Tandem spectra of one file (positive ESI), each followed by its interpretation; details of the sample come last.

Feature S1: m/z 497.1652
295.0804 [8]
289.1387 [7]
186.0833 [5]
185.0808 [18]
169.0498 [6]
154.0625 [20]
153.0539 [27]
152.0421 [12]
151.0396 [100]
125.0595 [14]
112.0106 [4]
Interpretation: Ion C23H29O12+, likely [M+H]+ of C23H28O12; structure open. Class: Tannins. Observed at 3.6 min.
Peaks:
- 295.0804: C14H15O7+
- 185.0808: C9H13O4+
- 169.0498: C8H9O4+
- 154.0625: C8H10O3+•
- 153.0539: C8H9O3+
- 151.0396: C8H7O3+
- 125.0595: C7H9O2+
Chance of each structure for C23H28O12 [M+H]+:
- COc1cc(C(=O)OCC2OC(Oc3cc(OC)c(OC)c(OC)c3)C(O)C(O)C2O)ccc1O (0.52)
- not listed (0.48)

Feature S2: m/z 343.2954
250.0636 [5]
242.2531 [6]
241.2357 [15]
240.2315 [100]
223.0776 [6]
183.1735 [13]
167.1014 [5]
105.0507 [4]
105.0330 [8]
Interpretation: Ion formula C19H39N2O3+; adduct and structure open. Class: Carboxylic acids and derivatives. Observed at 4.6 min.
Peaks:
- 240.2315: C15H30NO+
- 183.1735: C12H23O+
- 105.0330: C7H5O+

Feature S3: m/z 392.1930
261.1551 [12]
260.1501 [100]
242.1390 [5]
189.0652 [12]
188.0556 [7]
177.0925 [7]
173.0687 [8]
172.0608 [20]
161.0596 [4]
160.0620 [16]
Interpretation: Ion C18H26N5O5+, likely [M+H]+ of C18H25N5O5; structure open. Class: Purine nucleosides. Observed at 3.2 min.
Peaks:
- 260.1501: C13H18N5O+
- 189.0652: C10H9N2O2+
- 161.0596: C10H9O2+
- 160.0620: C7H6N5+
Chance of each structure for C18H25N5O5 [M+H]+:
- CCCCCC(O)c1cnc2c3ncn(C4OC(CO)C(O)C4O)c3ncn12 (in silico) (0.19)
- CCCCCC(O)C#Cc1nc(N)c2ncn(C3OC(CO)C(O)C3O)c2n1 (0.12)
- not listed (0.69)

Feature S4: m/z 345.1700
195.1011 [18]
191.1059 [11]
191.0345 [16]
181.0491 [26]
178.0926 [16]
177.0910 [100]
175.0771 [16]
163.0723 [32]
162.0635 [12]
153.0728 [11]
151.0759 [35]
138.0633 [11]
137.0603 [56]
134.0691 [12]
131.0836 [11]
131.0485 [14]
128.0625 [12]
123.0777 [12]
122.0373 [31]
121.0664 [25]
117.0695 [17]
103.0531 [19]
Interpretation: Ion formula C20H25O5+; adduct and structure open. Observed at 3.4 min.
Peaks:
- 195.1011: C11H15O3+
- 191.1059: C12H15O2+
- 191.0345: C10H7O4+
- 181.0491: C9H9O4+
- 177.0910: C11H13O2+
- 151.0759: C9H11O2+
- 137.0603: C8H9O2+
- 131.0485: C9H7O+
- 128.0625: C10H8+•
- 117.0695: C9H9+

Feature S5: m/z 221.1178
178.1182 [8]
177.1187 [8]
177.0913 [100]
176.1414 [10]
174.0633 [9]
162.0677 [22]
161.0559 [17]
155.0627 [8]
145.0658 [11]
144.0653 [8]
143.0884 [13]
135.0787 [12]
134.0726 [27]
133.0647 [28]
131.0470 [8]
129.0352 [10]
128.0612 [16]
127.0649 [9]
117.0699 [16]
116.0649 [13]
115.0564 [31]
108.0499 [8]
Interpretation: Ion formula C13H17O3+; adduct and structure open. Observed at 3.4 min.
Peaks:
- 177.0913: C11H13O2+ (loss of C2H4O)
- 162.0677: C10H10O2+•
- 145.0658: C10H9O+ (loss of C3H8O2)
- 134.0726: C9H10O+•
- 133.0647: C9H9O+ (loss of C4H8O2)
- 128.0612: C10H8+•
- 117.0699: C9H9+

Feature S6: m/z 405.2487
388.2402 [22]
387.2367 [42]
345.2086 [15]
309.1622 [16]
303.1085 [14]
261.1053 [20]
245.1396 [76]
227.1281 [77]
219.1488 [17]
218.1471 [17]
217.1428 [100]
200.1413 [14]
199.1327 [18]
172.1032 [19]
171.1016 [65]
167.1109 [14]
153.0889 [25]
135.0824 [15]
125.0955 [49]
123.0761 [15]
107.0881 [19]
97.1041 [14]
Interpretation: Ion C20H37O8+, likely [M+H]+ of C20H36O8; structure open. Observed at 4.3 min.
Peaks:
- 387.2367: C20H35O7+ (loss of H2O)
- 245.1396: C12H21O5+
- 227.1281: C12H19O4+
- 217.1428: C11H21O4+
- 199.1327: C11H19O3+
- 171.1016: C9H15O3+
- 125.0955: C8H13O+

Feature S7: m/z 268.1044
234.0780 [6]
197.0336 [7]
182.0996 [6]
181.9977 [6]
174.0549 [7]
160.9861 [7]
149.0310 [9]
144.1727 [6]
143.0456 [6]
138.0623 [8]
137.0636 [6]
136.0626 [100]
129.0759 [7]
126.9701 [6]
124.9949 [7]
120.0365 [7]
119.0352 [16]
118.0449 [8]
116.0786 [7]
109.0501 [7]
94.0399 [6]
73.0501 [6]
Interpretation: Ion C10H14N5O4+, likely [M+H]+ of C10H13N5O4; structure open. Class: Purine nucleosides. Observed at 0.7 min.
Peaks:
- 143.0456: C5H7N2O3+
- 136.0626: C5H6N5+
- 119.0352: C5H3N4+
- 94.0399: C4H4N3+
Chance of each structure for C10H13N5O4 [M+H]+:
- Adenosine, Nc1ncnc2c1ncn2C1OC(CO)C(O)C1O (0.12)
- 2-(hydroxymethyl)-5-(2-imino-1H-purin-9-yl)oxolane-3,4-diol, N=c1nc2c(c[nH]1)ncn2C1OC(CO)C(O)C1O (0.07)
- not listed (0.81)

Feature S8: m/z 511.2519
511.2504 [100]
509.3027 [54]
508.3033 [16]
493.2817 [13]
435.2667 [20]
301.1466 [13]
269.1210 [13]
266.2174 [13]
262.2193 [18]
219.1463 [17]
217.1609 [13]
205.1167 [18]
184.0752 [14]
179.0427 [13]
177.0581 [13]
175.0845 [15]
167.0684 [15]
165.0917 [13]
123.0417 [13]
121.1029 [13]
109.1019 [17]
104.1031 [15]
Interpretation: No annotation. Observed at 4.4 min.

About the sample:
Study organism: Homo sapiens
Mass spectrometer: maXis
Study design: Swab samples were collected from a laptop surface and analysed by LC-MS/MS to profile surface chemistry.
Preparation in this study: Swabs of laptop surface extracted and analysed by LC-MS/MS on a Bruker maXis instrument.
Setting: laptop surface
Material: laptop surface swab
Project: laptop v3
Tags: Laptop
Repository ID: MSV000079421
